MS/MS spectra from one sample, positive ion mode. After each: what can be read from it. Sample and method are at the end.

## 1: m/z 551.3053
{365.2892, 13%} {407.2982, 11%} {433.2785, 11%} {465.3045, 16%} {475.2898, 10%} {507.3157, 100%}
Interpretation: Ion C25H44N4NaO8+, likely [M+Na]+ of C25H44N4O8; structure open. This ion alone may not settle the call. Confidence 0.92. tR 4.9 min.
Annotated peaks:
  507.3157 = C24H44N4NaO6+ (loss of CO2)
  475.2898 = C23H40N4NaO5+ (loss of C2H4O3)
  465.3045 = C22H42N4NaO5+ (loss of C3H2O3)
  407.2982 = C20H40N4NaO3+

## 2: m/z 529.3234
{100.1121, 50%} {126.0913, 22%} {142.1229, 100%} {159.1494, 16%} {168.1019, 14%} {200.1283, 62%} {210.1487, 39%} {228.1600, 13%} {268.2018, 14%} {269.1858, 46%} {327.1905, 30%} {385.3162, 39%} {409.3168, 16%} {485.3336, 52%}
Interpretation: Ion C25H45N4O8+, likely [M+H]+ of C25H44N4O8; structure open. Confidence 0.99. tR 4.9 min.
Annotated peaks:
  485.3336 = C24H45N4O6+ (loss of CO2)
  385.3162 = C20H41N4O3+
  327.1905 = C16H27N2O5+
  269.1858 = C14H25N2O3+
  268.2018 = C14H26N3O2+
  228.1600 = C12H22NO3+
  210.1487 = C12H20NO2+
  200.1283 = C10H18NO3+
  168.1019 = C9H14NO2+
  159.1494 = C8H19N2O+
  142.1229 = C8H16NO+
  126.0913 = C7H12NO+
  100.1121 = C6H14N+

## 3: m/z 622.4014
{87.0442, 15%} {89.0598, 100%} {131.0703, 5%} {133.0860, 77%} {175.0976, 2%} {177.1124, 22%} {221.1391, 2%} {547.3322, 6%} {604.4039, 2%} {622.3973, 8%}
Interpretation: Ion C27H60NO14+, likely [M+NH4]+ of C27H56O14; structure open. Confidence 0.95. tR 4.9 min.
Annotated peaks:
  622.3973 = C27H60NO14+ (precursor)
  547.3322 = C24H51O13+ (loss of C3H9NO)
  177.1124 = C8H17O4+
  133.0860 = C6H13O3+
  131.0703 = C6H11O3+
  89.0598 = C4H9O2+
  87.0442 = C4H7O2+
Ranked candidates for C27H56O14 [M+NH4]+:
  COCCOCCOCCOCCOCCOCCOCCOCCOCCOCCOCCOCCOCCO: 30%
  CC(O)COCCOCCOCCOCCOCCOCCOCCOCCOCCOCCOCCOCCO (in silico): 4%
  something else: 66%

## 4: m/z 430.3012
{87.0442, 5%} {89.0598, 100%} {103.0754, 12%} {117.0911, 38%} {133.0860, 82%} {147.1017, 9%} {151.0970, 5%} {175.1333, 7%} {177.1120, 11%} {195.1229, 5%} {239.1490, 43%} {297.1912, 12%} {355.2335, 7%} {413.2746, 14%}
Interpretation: Ion C19H44NO9+, likely [M+NH4]+ of C19H40O9; structure open. Likely class: Organooxygen compounds. Confidence 0.96. tR 4.9 min.
Annotated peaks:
  413.2746 = C19H41O9+ (loss of NH3)
  355.2335 = C16H35O8+ (loss of C3H9NO)
  297.1912 = C13H29O7+
  239.1490 = C10H23O6+
  195.1229 = C8H19O5+
  177.1120 = C8H17O4+
  175.1333 = C9H19O3+
  151.0970 = C6H15O4+
  147.1017 = C7H15O3+
  133.0860 = C6H13O3+
  117.0911 = C6H13O2+
  103.0754 = C5H11O2+
  89.0598 = C4H9O2+
  87.0442 = C4H7O2+

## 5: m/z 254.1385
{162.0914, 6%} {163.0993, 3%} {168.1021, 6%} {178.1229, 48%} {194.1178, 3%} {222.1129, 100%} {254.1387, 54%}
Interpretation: Ion formula C13H20NO4+; adduct and structure open. Confidence 0.99. tR 4.9 min.
Annotated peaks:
  254.1387 = C13H20NO4+ (precursor)
  222.1129 = C12H16NO3+ (loss of CH4O)
  178.1229 = C11H16NO+ (loss of C2H4O3)
  168.1021 = C9H14NO2+ (loss of C4H6O2)
  162.0914 = C10H12NO+ (loss of C3H8O3)

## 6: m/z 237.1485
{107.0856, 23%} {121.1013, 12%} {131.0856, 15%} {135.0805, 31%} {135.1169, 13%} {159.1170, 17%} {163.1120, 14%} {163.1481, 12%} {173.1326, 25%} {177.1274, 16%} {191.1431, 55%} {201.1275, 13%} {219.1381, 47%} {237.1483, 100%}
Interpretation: Level 3: related to the [M+H]+ ion of Damsin, C=C1C(=O)OC2C1CCC(C)C1CCC(=O)C12C, with -C (-12.0000 Da). Ion C14H21O3+, neutral C14H20O3. The link is tentative. tR 4.9 min.
Annotated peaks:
  237.1483 = C14H21O3+ (precursor)
  219.1381 = C14H19O2+ (loss of H2O)
  201.1275 = C14H17O+ (loss of 2 H2O)
  191.1431 = C13H19O+ (loss of CH2O2)
  177.1274 = C12H17O+ (loss of C2H4O2)
  173.1326 = C13H17+ (loss of CH2O2 + H2O)
  163.1481 = C12H19+ (loss of C2H2O3)
  163.1120 = C11H15O+ (loss of C3H6O2)
  159.1170 = C12H15+ (loss of C2H6O3)
  135.1169 = C10H15+
  135.0805 = C9H11O+
  131.0856 = C10H11+
  121.1013 = C9H13+
  107.0856 = C8H11+

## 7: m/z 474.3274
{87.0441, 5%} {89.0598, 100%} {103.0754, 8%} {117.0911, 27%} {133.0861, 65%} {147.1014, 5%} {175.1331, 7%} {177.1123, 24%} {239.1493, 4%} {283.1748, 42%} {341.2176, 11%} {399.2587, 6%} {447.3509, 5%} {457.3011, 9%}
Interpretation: Ion C21H48NO10+, likely [M+NH4]+ of C21H44O10; structure open. Likely class: Organooxygen compounds. Confidence 0.99. tR 5.1 min.
Annotated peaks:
  457.3011 = C21H45O10+ (loss of NH3)
  399.2587 = C18H39O9+ (loss of C3H9NO)
  341.2176 = C15H33O8+
  283.1748 = C12H27O7+
  177.1123 = C8H17O4+
  175.1331 = C9H19O3+
  147.1014 = C7H15O3+
  133.0861 = C6H13O3+
  117.0911 = C6H13O2+
  103.0754 = C5H11O2+
  89.0598 = C4H9O2+
  87.0441 = C4H7O2+
Ranked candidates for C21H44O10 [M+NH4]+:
  CC(CO)OCC(C)OCC(C)OCCOCCOCCOCCOCCOCCO (in silico): 15%
  CC(O)COC(C)COC(C)COCCOCCOCCOCCOCCOCCO (in silico): 4%
  something else: 81%

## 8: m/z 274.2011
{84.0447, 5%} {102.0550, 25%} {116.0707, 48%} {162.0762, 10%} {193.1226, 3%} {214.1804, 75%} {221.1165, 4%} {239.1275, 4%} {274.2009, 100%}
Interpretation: Ion C14H28NO4+, likely [M+H]+ of C14H27NO4; structure open. Confidence 0.99. tR 5.2 min.
Annotated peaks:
  274.2009 = C14H28NO4+ (precursor)
  214.1804 = C12H24NO2+ (loss of C2H4O2)
  193.1226 = C12H17O2+ (loss of C2H11NO2)
  162.0762 = C6H12NO4+
  116.0707 = C5H10NO2+
  102.0550 = C4H8NO2+
  84.0447 = C4H6NO+
Ranked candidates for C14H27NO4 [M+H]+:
  3-[2-carboxyethyl(octyl)amino]propanoic acid, CCCCCCCCN(CCC(=O)O)CCC(=O)O: 36%
  3-[2-carboxyethyl(2-ethylhexyl)amino]propanoic acid, CCCCC(CC)CN(CCC(=O)O)CCC(=O)O: 18%
  something else: 46%

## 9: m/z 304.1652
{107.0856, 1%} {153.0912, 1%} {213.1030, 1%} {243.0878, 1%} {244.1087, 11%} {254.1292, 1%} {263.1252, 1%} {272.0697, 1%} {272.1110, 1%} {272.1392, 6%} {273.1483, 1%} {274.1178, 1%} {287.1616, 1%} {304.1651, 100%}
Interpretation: Formula only (level 4): C16H21N3O3, [M+H]+. tR 5.2 min.
Annotated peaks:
  304.1651 = C16H22N3O3+ (precursor)
  274.1178 = C14H16N3O3+ (loss of C2H6)
  272.1392 = C15H18N3O2+ (loss of CH4O)
  254.1292 = C15H16N3O+ (loss of CH6O2)
  244.1087 = C13H14N3O2+ (loss of C3H8O)
  213.1030 = C13H13N2O+ (loss of C3H9NO2)
  153.0912 = C9H13O2+
  107.0856 = C8H11+

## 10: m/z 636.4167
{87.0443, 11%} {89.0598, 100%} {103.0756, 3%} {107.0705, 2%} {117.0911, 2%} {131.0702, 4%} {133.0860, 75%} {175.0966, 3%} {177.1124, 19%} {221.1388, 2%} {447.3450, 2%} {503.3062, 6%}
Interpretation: Ion C28H62NO14+, likely [M+NH4]+ of C28H58O14; structure open. Confidence 0.94. tR 5.3 min.
Annotated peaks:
  503.3062 = C22H47O12+
  177.1124 = C8H17O4+
  133.0860 = C6H13O3+
  131.0702 = C6H11O3+
  89.0598 = C4H9O2+
  87.0443 = C4H7O2+
Ranked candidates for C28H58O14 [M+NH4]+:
  CCOCCOCCOCCOCCOCCOCCOCCOCCOCCOCCOCCOCCOCCO: 19%
  OCCOCCOCCOCCOCCOCCOCCCCOCCOCCOCCOCCOCCOCCO (in silico): 13%
  something else: 68%

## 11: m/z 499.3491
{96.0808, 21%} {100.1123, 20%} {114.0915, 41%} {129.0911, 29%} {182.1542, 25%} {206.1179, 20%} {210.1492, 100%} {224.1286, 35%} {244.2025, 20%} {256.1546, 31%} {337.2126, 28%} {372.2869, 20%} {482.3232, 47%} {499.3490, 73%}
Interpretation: Ion C25H47N4O6+, likely [M+H]+ of C25H46N4O6; structure open. Likely class: Fatty Acyls. Confidence 1.00. tR 5.3 min.
Annotated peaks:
  499.3490 = C25H47N4O6+ (precursor)
  482.3232 = C25H44N3O6+ (loss of NH3)
  372.2869 = C19H38N3O4+
  337.2126 = C18H29N2O4+
  256.1546 = C13H22NO4+
  244.2025 = C12H26N3O2+
  224.1286 = C12H18NO3+
  210.1492 = C12H20NO2+
  206.1179 = C12H16NO2+
  182.1542 = C11H20NO+
  129.0911 = C7H13O2+
  114.0915 = C6H12NO+
  100.1123 = C6H14N+
  96.0808 = C6H10N+

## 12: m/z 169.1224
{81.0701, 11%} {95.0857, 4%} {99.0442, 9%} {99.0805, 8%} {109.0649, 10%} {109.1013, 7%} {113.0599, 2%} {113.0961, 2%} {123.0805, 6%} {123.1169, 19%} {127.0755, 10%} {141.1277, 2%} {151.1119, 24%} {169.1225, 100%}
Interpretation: Ion formula C10H17O2+; adduct and structure open. Confidence 1.00. tR 5.3 min.
Annotated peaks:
  169.1225 = C10H17O2+ (precursor)
  151.1119 = C10H15O+ (loss of H2O)
  141.1277 = C9H17O+ (loss of CO)
  127.0755 = C7H11O2+ (loss of C3H6)
  123.1169 = C9H15+ (loss of CH2O2)
  123.0805 = C8H11O+ (loss of C2H6O)
  113.0961 = C7H13O+ (loss of C3H4O)
  113.0599 = C6H9O2+ (loss of C4H8)
  109.1013 = C8H13+ (loss of C2H4O2)
  109.0649 = C7H9O+ (loss of C3H8O)
  99.0805 = C6H11O+ (loss of C4H6O)
  99.0442 = C5H7O2+ (loss of C5H10)
  95.0857 = C7H11+ (loss of C3H6O2)
  81.0701 = C6H9+ (loss of C4H8O2)

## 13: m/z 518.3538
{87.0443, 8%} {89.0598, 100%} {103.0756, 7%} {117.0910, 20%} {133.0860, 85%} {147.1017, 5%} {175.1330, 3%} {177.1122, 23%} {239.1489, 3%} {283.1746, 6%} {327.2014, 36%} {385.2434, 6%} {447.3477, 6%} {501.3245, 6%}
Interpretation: Ion C23H52NO11+, likely [M+NH4]+ of C23H48O11; structure open. Confidence 0.96. tR 5.3 min.
Annotated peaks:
  385.2434 = C17H37O9+
  327.2014 = C14H31O8+
  283.1746 = C12H27O7+
  177.1122 = C8H17O4+
  147.1017 = C7H15O3+
  133.0860 = C6H13O3+
  117.0910 = C6H13O2+
  103.0756 = C5H11O2+
  89.0598 = C4H9O2+
  87.0443 = C4H7O2+
Ranked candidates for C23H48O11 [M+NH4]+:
  CC(CO)OCC(C)OCC(C)OCCOCCOCCOCCOCCOCCOCCO (in silico): 16%
  something else: 84%

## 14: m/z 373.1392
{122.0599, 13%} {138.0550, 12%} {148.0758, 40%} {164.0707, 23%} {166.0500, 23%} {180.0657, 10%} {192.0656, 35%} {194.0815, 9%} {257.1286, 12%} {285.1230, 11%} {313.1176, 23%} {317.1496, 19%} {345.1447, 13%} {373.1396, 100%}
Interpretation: Tentative composition C19H21N2O6+. Confidence 0.56. tR 5.4 min.
Annotated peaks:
  373.1396 = C19H21N2O6+ (precursor)
  345.1447 = C18H21N2O5+ (loss of CO)
  317.1496 = C17H21N2O4+ (loss of C2O2)
  313.1176 = C17H17N2O4+ (loss of C2H4O2)
  285.1230 = C16H17N2O3+ (loss of C3H4O3)
  257.1286 = C15H17N2O2+
  194.0815 = C10H12NO3+
  192.0656 = C10H10NO3+
  180.0657 = C9H10NO3+
  166.0500 = C8H8NO3+
  164.0707 = C9H10NO2+
  148.0758 = C9H10NO+
  138.0550 = C7H8NO2+
  122.0599 = C7H8NO+

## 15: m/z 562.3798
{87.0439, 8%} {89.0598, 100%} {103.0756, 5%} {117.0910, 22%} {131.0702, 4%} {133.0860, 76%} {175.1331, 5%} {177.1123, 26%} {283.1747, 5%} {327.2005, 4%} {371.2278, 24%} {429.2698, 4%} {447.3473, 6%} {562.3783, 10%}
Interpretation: Ion C25H56NO12+, likely [M+NH4]+ of C25H52O12; structure open. Confidence 0.94. tR 5.4 min.
Annotated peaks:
  562.3783 = C25H56NO12+ (precursor)
  371.2278 = C16H35O9+
  283.1747 = C12H27O7+
  177.1123 = C8H17O4+
  175.1331 = C9H19O3+
  133.0860 = C6H13O3+
  117.0910 = C6H13O2+
  103.0756 = C5H11O2+
  89.0598 = C4H9O2+
  87.0439 = C4H7O2+
Ranked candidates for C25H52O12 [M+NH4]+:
  CC(C)OCCOCCOCCOCCOCCOCCOCCOCCOCCOCCOCCO: 6%
  CCOCCOCCOCCOCCOCCOCCOCCOCCOCCOCCOCCOC: 5%
  CC(COCCOCCOCCOCCOCCO)OCC(C)OCC(C)OCCOCCOCCO (in silico): 4%
  something else: 85%

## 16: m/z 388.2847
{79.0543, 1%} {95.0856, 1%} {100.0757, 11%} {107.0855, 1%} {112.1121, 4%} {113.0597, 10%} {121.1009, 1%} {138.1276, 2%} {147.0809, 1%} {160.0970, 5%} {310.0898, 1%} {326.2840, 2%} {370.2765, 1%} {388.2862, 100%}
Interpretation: Ion formula C24H38NO3+; adduct and structure open. Confidence 0.94. tR 5.4 min.
Annotated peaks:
  388.2862 = C24H38NO3+ (precursor)
  326.2840 = C23H36N+ (loss of CH2O3)
  160.0970 = C7H14NO3+
  147.0809 = C10H11O+
  138.1276 = C9H16N+
  121.1009 = C9H13+
  113.0597 = C6H9O2+
  112.1121 = C7H14N+
  107.0855 = C8H11+
  100.0757 = C5H10NO+
  95.0856 = C7H11+
  79.0543 = C6H7+

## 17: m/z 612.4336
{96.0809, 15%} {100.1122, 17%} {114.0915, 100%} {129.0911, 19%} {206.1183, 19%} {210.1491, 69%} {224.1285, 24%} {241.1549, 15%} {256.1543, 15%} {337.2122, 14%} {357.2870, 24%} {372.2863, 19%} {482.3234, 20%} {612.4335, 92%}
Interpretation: Ion C31H58N5O7+, likely [M+H]+ of C31H57N5O7; structure open. Confidence 0.95. tR 5.5 min.
Annotated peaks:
  612.4335 = C31H58N5O7+ (precursor)
  482.3234 = C25H44N3O6+
  372.2863 = C19H38N3O4+
  357.2870 = C18H37N4O3+
  337.2122 = C18H29N2O4+
  256.1543 = C13H22NO4+
  241.1549 = C12H21N2O3+
  224.1285 = C12H18NO3+
  210.1491 = C12H20NO2+
  206.1183 = C12H16NO2+
  129.0911 = C7H13O2+
  114.0915 = C6H12NO+
  100.1122 = C6H14N+
  96.0809 = C6H10N+

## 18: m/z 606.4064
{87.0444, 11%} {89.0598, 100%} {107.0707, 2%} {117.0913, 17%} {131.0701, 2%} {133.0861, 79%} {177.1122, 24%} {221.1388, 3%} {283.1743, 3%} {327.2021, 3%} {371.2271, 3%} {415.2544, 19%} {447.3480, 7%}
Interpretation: Ion C27H60NO13+, likely [M+NH4]+ of C27H56O13; structure open. Likely class: Organooxygen compounds. Confidence 0.96. tR 5.6 min.
Annotated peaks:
  415.2544 = C18H39O10+
  177.1122 = C8H17O4+
  133.0861 = C6H13O3+
  117.0913 = C6H13O2+
  89.0598 = C4H9O2+
  87.0444 = C4H7O2+

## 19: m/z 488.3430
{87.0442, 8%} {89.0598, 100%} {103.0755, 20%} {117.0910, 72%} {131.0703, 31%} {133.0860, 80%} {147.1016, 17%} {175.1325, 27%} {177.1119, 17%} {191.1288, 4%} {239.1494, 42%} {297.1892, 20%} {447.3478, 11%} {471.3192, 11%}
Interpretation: Ion C22H50NO10+, likely [M+NH4]+ of C22H46O10; structure open. Confidence 0.99. tR 5.6 min.
Annotated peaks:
  239.1494 = C10H23O6+
  191.1288 = C9H19O4+
  177.1119 = C8H17O4+
  175.1325 = C9H19O3+
  147.1016 = C7H15O3+
  133.0860 = C6H13O3+
  131.0703 = C6H11O3+
  117.0910 = C6H13O2+
  103.0755 = C5H11O2+
  89.0598 = C4H9O2+
  87.0442 = C4H7O2+
Ranked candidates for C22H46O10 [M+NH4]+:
  CC(CO)OCC(C)OCC(C)OCC(C)OCCOCCOCCOCCOCCO (in silico): 16%
  CC(O)COC(C)COC(C)COC(C)COCCOCCOCCOCCOCCO (in silico): 3%
  something else: 81%

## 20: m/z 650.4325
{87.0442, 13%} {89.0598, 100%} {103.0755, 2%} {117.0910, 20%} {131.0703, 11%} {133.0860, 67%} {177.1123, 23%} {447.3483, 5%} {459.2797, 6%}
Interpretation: Ion C29H64NO14+, likely [M+NH4]+ of C29H60O14; structure open. Likely class: Organooxygen compounds. Confidence 0.91. tR 5.6 min.
Annotated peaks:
  459.2797 = C20H43O11+
  177.1123 = C8H17O4+
  133.0860 = C6H13O3+
  131.0703 = C6H11O3+
  117.0910 = C6H13O2+
  89.0598 = C4H9O2+
  87.0442 = C4H7O2+

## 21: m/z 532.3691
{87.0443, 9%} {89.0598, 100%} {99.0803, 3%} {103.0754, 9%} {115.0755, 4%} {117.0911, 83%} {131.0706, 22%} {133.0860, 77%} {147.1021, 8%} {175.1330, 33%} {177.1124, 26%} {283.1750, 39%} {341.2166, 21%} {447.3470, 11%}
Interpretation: Ion C24H54NO11+, likely [M+NH4]+ of C24H50O11; structure open. Confidence 0.99. tR 5.8 min.
Annotated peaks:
  341.2166 = C15H33O8+
  283.1750 = C12H27O7+
  177.1124 = C8H17O4+
  175.1330 = C9H19O3+
  147.1021 = C7H15O3+
  133.0860 = C6H13O3+
  131.0706 = C6H11O3+
  117.0911 = C6H13O2+
  115.0755 = C6H11O2+
  103.0754 = C5H11O2+
  89.0598 = C4H9O2+
  87.0443 = C4H7O2+
Ranked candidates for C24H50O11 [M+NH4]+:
  CC(CO)OCC(C)OCC(C)OCC(C)OCCOCCOCCOCCOCCOCCO (in silico): 16%
  something else: 84%

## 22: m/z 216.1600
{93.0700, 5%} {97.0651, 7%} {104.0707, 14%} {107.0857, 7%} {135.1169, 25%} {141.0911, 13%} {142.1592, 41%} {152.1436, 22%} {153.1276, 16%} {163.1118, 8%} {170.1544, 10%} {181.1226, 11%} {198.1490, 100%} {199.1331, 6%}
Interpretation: Ion C11H22NO3+, likely [M+H]+ of C11H21NO3; structure open. Confidence 0.97. tR 5.8 min.
Annotated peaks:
  199.1331 = C11H19O3+ (loss of NH3)
  198.1490 = C11H20NO2+ (loss of H2O)
  181.1226 = C11H17O2+ (loss of H2O + NH3)
  170.1544 = C10H20NO+ (loss of CH2O2)
  163.1118 = C11H15O+ (loss of 2 H2O + NH3)
  153.1276 = C10H17O+ (loss of CH5NO2)
  152.1436 = C10H18N+ (loss of CH2O2 + H2O)
  142.1592 = C9H20N+ (loss of C2H2O3)
  141.0911 = C8H13O2+ (loss of C3H9NO)
  135.1169 = C10H15+ (loss of CH7NO3)
  107.0857 = C8H11+
  104.0707 = C4H10NO2+
  97.0651 = C6H9O+
  93.0700 = C7H9+
Ranked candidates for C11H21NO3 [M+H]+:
  11-amino-11-oxoundecanoic acid, NC(=O)CCCCCCCCCC(=O)O (in silico): 19%
  11-amino-2-oxoundecanoic acid, NCCCCCCCCCC(=O)C(=O)O: 3%
  something else: 78%

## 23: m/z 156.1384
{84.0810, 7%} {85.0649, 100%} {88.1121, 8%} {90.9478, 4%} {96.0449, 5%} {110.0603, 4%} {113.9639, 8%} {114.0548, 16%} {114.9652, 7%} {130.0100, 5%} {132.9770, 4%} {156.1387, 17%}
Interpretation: Ion formula C9H18NO+; adduct and structure open. Confidence 0.99. tR 5.8 min.
Annotated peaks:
  156.1387 = C9H18NO+ (precursor)
  88.1121 = C5H14N+ (loss of C4H4O)
  85.0649 = C5H9O+ (loss of C4H9N)
  84.0810 = C5H10N+ (loss of C4H8O)

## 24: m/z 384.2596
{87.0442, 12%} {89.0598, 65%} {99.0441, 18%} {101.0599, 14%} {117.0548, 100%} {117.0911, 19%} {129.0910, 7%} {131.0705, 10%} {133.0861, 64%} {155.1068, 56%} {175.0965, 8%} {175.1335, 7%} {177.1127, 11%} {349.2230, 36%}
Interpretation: Ion C17H38NO8+, likely [M+NH4]+ of C17H34O8; structure open. Confidence 0.93. tR 5.9 min.
Annotated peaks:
  349.2230 = C17H33O7+ (loss of H2O + NH3)
  177.1127 = C8H17O4+
  175.1335 = C9H19O3+
  175.0965 = C8H15O4+
  155.1068 = C9H15O2+
  133.0861 = C6H13O3+
  131.0705 = C6H11O3+
  129.0910 = C7H13O2+
  117.0911 = C6H13O2+
  117.0548 = C5H9O3+
  101.0599 = C5H9O2+
  99.0441 = C5H7O2+
  89.0598 = C4H9O2+
  87.0442 = C4H7O2+
Ranked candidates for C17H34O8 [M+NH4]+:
  CCCCOC(=O)CCOCCOCCOCCOCCOCCO: 14%
  something else: 86%

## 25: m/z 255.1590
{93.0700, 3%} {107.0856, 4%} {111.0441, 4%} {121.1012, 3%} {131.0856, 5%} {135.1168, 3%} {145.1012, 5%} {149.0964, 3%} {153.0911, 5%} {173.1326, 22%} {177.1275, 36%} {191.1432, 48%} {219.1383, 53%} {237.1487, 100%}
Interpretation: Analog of Loliolide (CC1(C)CC(O)CC2(C)OC(=O)C=C12); mass difference +58.0419, +C3H6O. So [M+H]+ of C14H22O4. Treat the relationship as a lead only. tR 5.9 min.
Annotated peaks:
  237.1487 = C14H21O3+ (loss of H2O)
  219.1383 = C14H19O2+ (loss of 2 H2O)
  191.1432 = C13H19O+ (loss of CH2O2 + H2O)
  177.1275 = C12H17O+ (loss of C2H6O3)
  153.0911 = C9H13O2+
  149.0964 = C10H13O+
  135.1168 = C10H15+
  131.0856 = C10H11+
  107.0856 = C8H11+
  93.0700 = C7H9+

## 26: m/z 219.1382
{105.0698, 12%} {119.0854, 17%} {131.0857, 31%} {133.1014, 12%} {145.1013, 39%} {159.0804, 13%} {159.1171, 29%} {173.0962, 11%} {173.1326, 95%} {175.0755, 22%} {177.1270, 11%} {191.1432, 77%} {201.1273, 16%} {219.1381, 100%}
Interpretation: Ion formula C14H19O2+; adduct and structure open. Confidence 1.00. tR 5.9 min.
Annotated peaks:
  219.1381 = C14H19O2+ (precursor)
  201.1273 = C14H17O+ (loss of H2O)
  191.1432 = C13H19O+ (loss of CO)
  177.1270 = C12H17O+ (loss of C2H2O)
  175.0755 = C11H11O2+ (loss of C3H8)
  173.1326 = C13H17+ (loss of CH2O2)
  173.0962 = C12H13O+ (loss of C2H6O)
  159.1171 = C12H15+ (loss of C2H4O2)
  159.0804 = C11H11O+ (loss of C3H8O)
  145.1013 = C11H13+ (loss of C3H6O2)
  133.1014 = C10H13+ (loss of C4H6O2)
  131.0857 = C10H11+ (loss of C4H8O2)
  119.0854 = C9H11+
  105.0698 = C8H9+

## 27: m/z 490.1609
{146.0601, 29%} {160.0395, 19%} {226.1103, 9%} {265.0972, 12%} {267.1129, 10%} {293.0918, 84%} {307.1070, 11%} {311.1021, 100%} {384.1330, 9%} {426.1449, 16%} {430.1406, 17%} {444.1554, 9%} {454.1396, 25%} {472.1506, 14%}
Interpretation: Ion C26H24N3O7+, likely [M+H]+ of C26H23N3O7; structure open. Likely class: Benzene and substituted derivatives. Confidence 0.97. tR 6.0 min.
Annotated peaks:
  472.1506 = C26H22N3O6+ (loss of H2O)
  454.1396 = C26H20N3O5+ (loss of 2 H2O)
  444.1554 = C25H22N3O5+ (loss of CH2O2)
  430.1406 = C24H20N3O5+ (loss of C2H4O2)
  426.1449 = C25H20N3O4+ (loss of CH2O2 + H2O)
  384.1330 = C23H18N3O3+
  311.1021 = C17H15N2O4+
  307.1070 = C18H15N2O3+
  293.0918 = C17H13N2O3+
  267.1129 = C16H15N2O2+
  265.0972 = C16H13N2O2+
  160.0395 = C9H6NO2+
  146.0601 = C9H8NO+

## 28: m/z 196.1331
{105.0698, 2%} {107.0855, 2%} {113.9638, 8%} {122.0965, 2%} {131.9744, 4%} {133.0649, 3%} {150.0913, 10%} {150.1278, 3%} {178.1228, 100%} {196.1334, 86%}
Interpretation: Ion formula C11H18NO2+; adduct and structure open. Confidence 1.00. tR 6.0 min.
Annotated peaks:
  196.1334 = C11H18NO2+ (precursor)
  178.1228 = C11H16NO+ (loss of H2O)
  150.0913 = C9H12NO+ (loss of C2H6O)

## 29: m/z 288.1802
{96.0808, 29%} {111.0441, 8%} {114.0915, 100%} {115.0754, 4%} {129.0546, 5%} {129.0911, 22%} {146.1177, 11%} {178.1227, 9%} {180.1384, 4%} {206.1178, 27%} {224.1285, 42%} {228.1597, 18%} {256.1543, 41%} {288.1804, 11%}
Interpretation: Ion formula C14H26NO5+; adduct and structure open. Confidence 1.00. tR 6.1 min.
Annotated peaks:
  288.1804 = C14H26NO5+ (precursor)
  256.1543 = C13H22NO4+ (loss of CH4O)
  228.1597 = C12H22NO3+ (loss of C2H4O2)
  224.1285 = C12H18NO3+ (loss of C2H8O2)
  206.1178 = C12H16NO2+ (loss of C2H10O3)
  178.1227 = C11H16NO+
  146.1177 = C7H16NO2+
  129.0911 = C7H13O2+
  129.0546 = C6H9O3+
  115.0754 = C6H11O2+
  114.0915 = C6H12NO+
  111.0441 = C6H7O2+
  96.0808 = C6H10N+

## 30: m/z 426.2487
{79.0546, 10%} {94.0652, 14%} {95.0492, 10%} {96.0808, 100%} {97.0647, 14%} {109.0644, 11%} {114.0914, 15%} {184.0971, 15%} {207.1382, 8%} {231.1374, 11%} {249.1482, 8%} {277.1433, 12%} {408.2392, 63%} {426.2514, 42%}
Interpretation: Ion formula C22H36NO7+; adduct and structure open. Confidence 0.93. tR 6.1 min.
Annotated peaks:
  426.2514 = C22H36NO7+ (precursor)
  408.2392 = C22H34NO6+ (loss of H2O)
  277.1433 = C16H21O4+
  249.1482 = C15H21O3+
  231.1374 = C15H19O2+
  207.1382 = C13H19O2+
  184.0971 = C9H14NO3+
  114.0914 = C6H12NO+
  109.0644 = C7H9O+
  97.0647 = C6H9O+
  96.0808 = C6H10N+
  95.0492 = C6H7O+
  94.0652 = C6H8N+
  79.0546 = C6H7+

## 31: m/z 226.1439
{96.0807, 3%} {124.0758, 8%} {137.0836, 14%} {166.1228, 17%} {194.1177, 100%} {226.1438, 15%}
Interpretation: Ion C12H20NO3+, likely [M+H]+ of C12H19NO3; structure open. Confidence 0.98. tR 6.1 min.
Annotated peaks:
  226.1438 = C12H20NO3+ (precursor)
  194.1177 = C11H16NO2+ (loss of CH4O)
  166.1228 = C10H16NO+ (loss of C2H4O2)
  137.0836 = C8H11NO+•
  124.0758 = C7H10NO+

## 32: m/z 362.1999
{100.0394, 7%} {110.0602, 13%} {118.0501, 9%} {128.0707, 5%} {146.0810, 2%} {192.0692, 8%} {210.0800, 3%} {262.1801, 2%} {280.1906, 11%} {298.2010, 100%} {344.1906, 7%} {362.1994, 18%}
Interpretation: Ion C17H32NO5S+, likely [M+H]+ of C17H31NO5S; structure open. This ion alone may not settle the call. Confidence 0.81. tR 6.2 min.
Annotated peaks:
  362.1994 = C17H32NO5S+ (precursor)
  344.1906 = C17H30NO4S+ (loss of H2O)
  298.2010 = C16H28NO4+ (loss of CH4OS)
  280.1906 = C16H26NO3+ (loss of CH6O2S)
  192.0692 = C7H14NO3S+
  128.0707 = C6H10NO2+
  118.0501 = C4H8NO3+
  110.0602 = C6H8NO+
  100.0394 = C4H6NO2+

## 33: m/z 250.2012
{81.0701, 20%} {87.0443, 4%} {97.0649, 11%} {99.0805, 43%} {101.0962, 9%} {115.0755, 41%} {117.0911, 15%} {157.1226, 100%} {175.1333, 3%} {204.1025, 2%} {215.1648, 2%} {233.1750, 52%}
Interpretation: Ion C12H28NO4+, likely [M+NH4]+ of C12H24O4; structure open. Confidence 0.97. tR 6.3 min.
Annotated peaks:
  233.1750 = C12H25O4+ (loss of NH3)
  157.1226 = C9H17O2+ (loss of C3H11NO2)
  117.0911 = C6H13O2+
  115.0755 = C6H11O2+
  101.0962 = C6H13O+
  99.0805 = C6H11O+
  97.0649 = C6H9O+
  81.0701 = C6H9+

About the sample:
Organism: Pseudo-nitzschia delicatissima
Instrument: Q-Exactive
Extract: filtered (DOM)
Material: culture dissolved organic matter
Dataset: Pseudonitzschia Metabolomes
Repository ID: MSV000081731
